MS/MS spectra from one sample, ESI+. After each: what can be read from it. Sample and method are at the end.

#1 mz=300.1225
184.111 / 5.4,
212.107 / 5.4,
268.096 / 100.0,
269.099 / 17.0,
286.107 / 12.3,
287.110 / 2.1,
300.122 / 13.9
C17H18NO4+; most likely C17H17NO4 as [M+H]+. No structure assigned. Class: Coumarins and derivatives. tR 5.1 min.
Assigned peaks: 300.122 precursor; 286.107 C16H16NO4+; 268.096 C16H14NO3+; 212.107 C14H14NO+; 184.111 C13H14N+
Candidates for C17H17NO4 [M+H]+, with the chance of each: COC(=O)c1cc2cc3c4c(c2oc1=O)CCCN4CCC3 (in silico) 20%; other 80%

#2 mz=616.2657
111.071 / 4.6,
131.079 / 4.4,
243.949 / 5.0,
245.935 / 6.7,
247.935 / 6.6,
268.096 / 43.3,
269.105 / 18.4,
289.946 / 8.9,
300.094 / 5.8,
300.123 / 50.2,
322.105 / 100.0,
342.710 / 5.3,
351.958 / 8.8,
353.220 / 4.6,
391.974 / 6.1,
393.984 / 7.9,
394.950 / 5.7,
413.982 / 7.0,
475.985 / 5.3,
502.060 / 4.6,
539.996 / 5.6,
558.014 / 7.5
C34H38N3O8+; most likely C17H17NO4 as [2M+NH4]+. No structure assigned. This ion alone may not settle the call. tR 5.1 min.
Assigned peaks: 353.220 C22H29N2O2+; 300.123 C17H18NO4+; 269.105 C19H13N2+; 268.096 C16H14NO3+

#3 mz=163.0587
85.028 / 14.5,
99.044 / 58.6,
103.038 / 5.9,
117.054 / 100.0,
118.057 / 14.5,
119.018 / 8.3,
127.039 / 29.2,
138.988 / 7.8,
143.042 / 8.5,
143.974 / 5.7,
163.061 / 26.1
Composition C6H11O5+; not identified further. tR 5.4 min.
Assigned peaks: 163.061 precursor; 127.039 C6H7O3+; 117.054 C5H9O3+; 103.038 C4H7O3+; 99.044 C5H7O2+; 85.028 C4H5O2+

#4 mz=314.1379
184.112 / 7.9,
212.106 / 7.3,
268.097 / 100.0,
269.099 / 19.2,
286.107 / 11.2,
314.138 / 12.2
C18H19NO4, seen as [M+H]+; assigned to Coumarin 314, CCOC(=O)c1cc2cc3c4c(c2oc1=O)CCCN4CCC3. Class: Coumarins and derivatives. tR 5.7 min.
Assigned peaks: 314.138 precursor; 286.107 C16H16NO4+; 268.097 C16H14NO3+; 212.106 C14H14NO+; 184.112 C13H14N+
Candidates for C18H19NO4 [M+H]+, with the chance of each: Coumarin 314, CCOC(=O)c1cc2cc3c4c(c2oc1=O)CCCN4CCC3 92%; other 8%

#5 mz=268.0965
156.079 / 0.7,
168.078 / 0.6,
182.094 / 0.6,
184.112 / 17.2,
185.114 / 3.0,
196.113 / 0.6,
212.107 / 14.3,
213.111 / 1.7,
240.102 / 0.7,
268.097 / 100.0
Composition C16H14NO3+; not identified further. Class: Coumarins and derivatives. tR 5.7 min.
Assigned peaks: 268.097 precursor; 212.107 C14H14NO+; 184.112 C13H14N+; 156.079 C11H10N+

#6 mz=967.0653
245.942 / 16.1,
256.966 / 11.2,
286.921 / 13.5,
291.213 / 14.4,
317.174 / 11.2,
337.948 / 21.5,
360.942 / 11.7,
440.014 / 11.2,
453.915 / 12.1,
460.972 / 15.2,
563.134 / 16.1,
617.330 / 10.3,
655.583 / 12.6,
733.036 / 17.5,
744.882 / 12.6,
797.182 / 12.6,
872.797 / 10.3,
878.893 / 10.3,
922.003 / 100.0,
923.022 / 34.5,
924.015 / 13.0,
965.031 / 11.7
No annotation. tR 6.3 min.

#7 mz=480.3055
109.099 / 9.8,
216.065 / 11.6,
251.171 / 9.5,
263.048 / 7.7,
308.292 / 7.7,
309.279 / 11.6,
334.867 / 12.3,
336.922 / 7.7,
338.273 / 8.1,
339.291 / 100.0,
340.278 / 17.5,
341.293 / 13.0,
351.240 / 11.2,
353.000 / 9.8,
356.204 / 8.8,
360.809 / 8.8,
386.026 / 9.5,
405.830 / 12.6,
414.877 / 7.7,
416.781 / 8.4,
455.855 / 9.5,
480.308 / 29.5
Lipid: LPE 18:1 (C23H46NO7P, [M+H]+). tR 6.7 min.
Assigned peaks: 480.308 precursor; 339.291 C21H39O3+; 309.279 C20H37O2+; 308.292 C20H38NO+

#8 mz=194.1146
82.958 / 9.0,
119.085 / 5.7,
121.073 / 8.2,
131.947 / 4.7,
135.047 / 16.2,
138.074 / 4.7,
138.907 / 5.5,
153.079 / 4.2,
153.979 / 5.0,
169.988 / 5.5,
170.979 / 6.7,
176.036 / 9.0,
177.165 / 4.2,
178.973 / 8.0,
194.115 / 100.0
No confident match or formula. tR 6.8 min.

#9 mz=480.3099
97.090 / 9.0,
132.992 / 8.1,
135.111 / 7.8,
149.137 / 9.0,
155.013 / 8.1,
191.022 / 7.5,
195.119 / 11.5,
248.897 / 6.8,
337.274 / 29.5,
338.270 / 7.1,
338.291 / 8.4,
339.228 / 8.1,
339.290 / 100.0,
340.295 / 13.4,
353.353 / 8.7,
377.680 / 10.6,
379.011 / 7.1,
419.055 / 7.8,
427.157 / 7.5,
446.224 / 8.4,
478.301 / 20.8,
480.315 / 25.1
LPE 18:1, C23H46NO7P, [M+H]+; lysophosphatidylethanolamine by its class-specific fragments. tR 6.8 min.
Assigned peaks: 339.290 C21H39O3+; 339.228 C16H36O5P+; 338.270 C20H36NO3+; 337.274 C21H37O3+

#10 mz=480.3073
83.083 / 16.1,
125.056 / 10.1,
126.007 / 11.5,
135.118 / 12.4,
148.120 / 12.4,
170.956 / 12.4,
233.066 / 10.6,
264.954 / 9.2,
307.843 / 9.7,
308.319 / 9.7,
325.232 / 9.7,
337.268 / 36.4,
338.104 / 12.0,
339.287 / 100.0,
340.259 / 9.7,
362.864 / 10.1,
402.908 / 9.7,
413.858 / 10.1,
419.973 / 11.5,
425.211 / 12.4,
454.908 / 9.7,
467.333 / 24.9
LPE 18:1, C23H46NO7P, [M+H]+; lysophosphatidylethanolamine by its class-specific fragments. tR 6.8 min.
Assigned peaks: 340.259 C16H39NO4P+; 339.287 C21H39O3+; 135.118 C10H15+

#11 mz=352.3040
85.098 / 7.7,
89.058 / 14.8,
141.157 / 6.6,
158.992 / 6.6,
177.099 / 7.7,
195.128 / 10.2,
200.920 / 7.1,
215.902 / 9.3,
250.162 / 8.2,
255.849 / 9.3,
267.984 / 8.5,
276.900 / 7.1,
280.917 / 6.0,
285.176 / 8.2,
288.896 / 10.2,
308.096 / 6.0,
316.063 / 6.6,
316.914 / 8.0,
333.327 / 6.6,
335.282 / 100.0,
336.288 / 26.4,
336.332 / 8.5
Not annotated. tR 6.9 min.

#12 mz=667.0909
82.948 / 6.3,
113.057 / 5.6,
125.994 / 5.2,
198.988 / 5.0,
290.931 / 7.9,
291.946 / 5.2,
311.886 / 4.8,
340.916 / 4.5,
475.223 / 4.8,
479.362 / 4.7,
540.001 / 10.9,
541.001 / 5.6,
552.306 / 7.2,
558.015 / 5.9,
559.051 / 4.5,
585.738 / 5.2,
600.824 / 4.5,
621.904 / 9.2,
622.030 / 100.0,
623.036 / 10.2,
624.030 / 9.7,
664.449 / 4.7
No confident match or formula. tR 7.0 min.

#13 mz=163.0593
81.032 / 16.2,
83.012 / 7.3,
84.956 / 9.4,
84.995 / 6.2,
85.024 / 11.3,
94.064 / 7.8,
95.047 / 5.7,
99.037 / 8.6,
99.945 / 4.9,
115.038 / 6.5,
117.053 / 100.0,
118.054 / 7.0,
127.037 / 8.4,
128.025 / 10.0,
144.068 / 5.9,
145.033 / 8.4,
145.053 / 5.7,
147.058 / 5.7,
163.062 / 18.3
Composition C6H11O5+; not identified further. tR 7.0 min.
Assigned peaks: 117.053 C5H9O3+; 115.038 C5H7O3+; 83.012 C4H3O2+; 81.032 C5H5O+

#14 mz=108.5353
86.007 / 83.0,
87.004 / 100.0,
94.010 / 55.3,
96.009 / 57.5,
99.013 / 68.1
Unassigned. tR 7.0 min.

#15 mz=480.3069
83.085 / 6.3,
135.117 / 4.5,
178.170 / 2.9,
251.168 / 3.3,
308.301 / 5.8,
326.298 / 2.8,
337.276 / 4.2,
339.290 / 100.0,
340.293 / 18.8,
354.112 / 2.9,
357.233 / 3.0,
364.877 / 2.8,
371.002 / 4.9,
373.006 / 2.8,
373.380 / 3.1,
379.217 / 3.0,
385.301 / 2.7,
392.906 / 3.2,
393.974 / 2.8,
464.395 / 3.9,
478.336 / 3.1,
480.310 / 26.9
Fragments are those of a lysophosphatidylethanolamine. Mass fits LPE 18:1, C23H46NO7P, as [M+H]+. tR 7.3 min.
Assigned peaks: 480.310 precursor; 339.290 C21H39O3+; 337.276 C21H37O3+; 135.117 C10H15+; 83.085 C6H11+

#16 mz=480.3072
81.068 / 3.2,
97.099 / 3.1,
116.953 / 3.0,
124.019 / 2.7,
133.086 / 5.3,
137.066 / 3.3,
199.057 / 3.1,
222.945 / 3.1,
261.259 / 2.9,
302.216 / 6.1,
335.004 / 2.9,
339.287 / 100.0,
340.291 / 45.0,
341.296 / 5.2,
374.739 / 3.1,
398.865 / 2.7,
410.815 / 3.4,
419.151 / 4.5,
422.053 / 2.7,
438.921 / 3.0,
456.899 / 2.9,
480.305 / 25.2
Level 3: LPE 18:1 | C23H46NO7P | [M+H]+. The chain is known only by its carbons and double bonds. tR 7.3 min.
Assigned peaks: 480.305 precursor; 339.287 C21H39O3+; 133.086 C6H13O3+

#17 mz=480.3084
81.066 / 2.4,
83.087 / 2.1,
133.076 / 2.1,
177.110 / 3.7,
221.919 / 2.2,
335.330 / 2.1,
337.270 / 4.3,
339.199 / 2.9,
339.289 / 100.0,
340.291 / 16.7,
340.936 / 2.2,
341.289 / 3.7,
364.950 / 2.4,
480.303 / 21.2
Lipid: LPE 18:1 (C23H46NO7P, [M+H]+). tR 7.3 min.
Assigned peaks: 480.303 precursor; 339.289 C21H39O3+; 337.270 C21H37O3+

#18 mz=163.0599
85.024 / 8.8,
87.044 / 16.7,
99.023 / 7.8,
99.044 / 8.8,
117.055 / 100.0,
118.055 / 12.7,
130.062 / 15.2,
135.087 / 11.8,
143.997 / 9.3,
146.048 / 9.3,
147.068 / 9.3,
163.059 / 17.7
Composition C6H11O5+; not identified further. tR 7.5 min.
Assigned peaks: 163.059 precursor; 117.055 C5H9O3+; 99.044 C5H7O2+; 87.044 C4H7O2+

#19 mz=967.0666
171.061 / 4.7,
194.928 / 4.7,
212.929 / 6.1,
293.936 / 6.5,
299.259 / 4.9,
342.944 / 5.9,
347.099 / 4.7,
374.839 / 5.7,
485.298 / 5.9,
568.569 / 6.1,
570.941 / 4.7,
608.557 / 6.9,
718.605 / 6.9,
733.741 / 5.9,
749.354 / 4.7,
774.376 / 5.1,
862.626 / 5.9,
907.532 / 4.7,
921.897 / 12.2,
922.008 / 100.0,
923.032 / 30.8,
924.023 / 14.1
Unknown. tR 7.8 min.

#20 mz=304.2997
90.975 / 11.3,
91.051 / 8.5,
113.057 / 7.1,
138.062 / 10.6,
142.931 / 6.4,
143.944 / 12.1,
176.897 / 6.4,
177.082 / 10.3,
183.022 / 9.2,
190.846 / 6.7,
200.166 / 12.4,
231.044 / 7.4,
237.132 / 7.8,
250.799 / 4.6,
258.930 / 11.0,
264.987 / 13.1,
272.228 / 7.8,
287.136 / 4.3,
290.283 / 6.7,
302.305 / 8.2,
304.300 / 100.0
Not annotated. tR 9.0 min.

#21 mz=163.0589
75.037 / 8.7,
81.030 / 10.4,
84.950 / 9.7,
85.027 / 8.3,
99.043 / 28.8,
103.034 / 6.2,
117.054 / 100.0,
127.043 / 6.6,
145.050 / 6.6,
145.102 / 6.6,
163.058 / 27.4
Composition C6H11O5+; not identified further. tR 9.1 min.
Assigned peaks: 163.058 precursor; 145.050 C6H9O4+; 117.054 C5H9O3+; 99.043 C5H7O2+; 85.027 C4H5O2+

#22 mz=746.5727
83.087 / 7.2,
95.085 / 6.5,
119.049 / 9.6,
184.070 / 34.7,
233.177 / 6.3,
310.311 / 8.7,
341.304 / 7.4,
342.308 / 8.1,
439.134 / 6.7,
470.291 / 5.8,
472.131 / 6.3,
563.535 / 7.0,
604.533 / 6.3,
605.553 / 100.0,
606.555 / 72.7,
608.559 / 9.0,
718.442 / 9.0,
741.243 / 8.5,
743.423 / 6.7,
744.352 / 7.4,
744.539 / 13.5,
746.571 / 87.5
Composition C41H81NO8P+; not identified further. Class: Glycerophospholipids. tR 9.5 min.
Assigned peaks: 746.571 precursor; 606.555 C35H77NO4P+; 605.553 C39H73O4+; 563.535 C37H71O3+; 341.304 C21H41O3+; 310.311 C20H40NO+; 119.049 C8H7O+; 95.085 C7H11+

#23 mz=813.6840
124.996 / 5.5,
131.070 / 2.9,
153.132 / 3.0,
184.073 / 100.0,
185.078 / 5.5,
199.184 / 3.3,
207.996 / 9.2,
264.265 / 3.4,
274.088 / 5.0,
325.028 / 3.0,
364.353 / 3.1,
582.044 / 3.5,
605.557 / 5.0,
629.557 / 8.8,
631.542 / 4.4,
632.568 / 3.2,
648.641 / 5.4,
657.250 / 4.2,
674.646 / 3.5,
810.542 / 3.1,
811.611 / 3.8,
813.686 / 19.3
sphingomyelin; SM 42:2;O2; C47H93N2O6P; [M+H]+. tR 9.5 min.
Assigned peaks: 813.686 precursor; 648.641 C46H82N+; 631.542 C37H76O5P+; 184.073 C5H15NO4P+

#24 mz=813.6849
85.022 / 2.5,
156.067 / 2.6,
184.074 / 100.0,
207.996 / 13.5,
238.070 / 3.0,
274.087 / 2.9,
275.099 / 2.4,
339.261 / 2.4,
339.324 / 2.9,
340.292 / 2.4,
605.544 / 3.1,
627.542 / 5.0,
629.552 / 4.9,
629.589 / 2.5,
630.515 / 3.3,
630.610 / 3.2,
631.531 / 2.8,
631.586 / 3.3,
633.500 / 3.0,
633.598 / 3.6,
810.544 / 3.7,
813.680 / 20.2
Level 3: SM 42:2;O2 | C47H93N2O6P | [M+H]+. tR 9.5 min.

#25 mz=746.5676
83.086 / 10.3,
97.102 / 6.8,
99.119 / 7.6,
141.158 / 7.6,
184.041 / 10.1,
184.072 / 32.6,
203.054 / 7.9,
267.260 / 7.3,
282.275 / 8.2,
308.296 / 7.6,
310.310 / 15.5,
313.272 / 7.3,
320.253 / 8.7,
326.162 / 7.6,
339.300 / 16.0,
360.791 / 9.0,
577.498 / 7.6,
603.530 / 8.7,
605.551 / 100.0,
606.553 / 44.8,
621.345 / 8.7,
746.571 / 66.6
Composition C41H81NO8P+; not identified further. Class: Glycerophospholipids. tR 9.6 min.
Assigned peaks: 746.571 precursor; 605.551 C39H73O4+; 313.272 C19H37O3+; 310.310 C20H40NO+; 308.296 C20H38NO+; 184.072 C5H15NO4P+; 97.102 C7H13+; 83.086 C6H11+

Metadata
Species: Homo sapiens
MS platform: maXis
Method: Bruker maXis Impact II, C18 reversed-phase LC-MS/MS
Extract: ethyl acetate and methanol
Clinical group: cystic fibrosis
Material: sputum
Project: Longitudinal CF Sputum Samples
Keywords: Cystic Fibrosis
Accession: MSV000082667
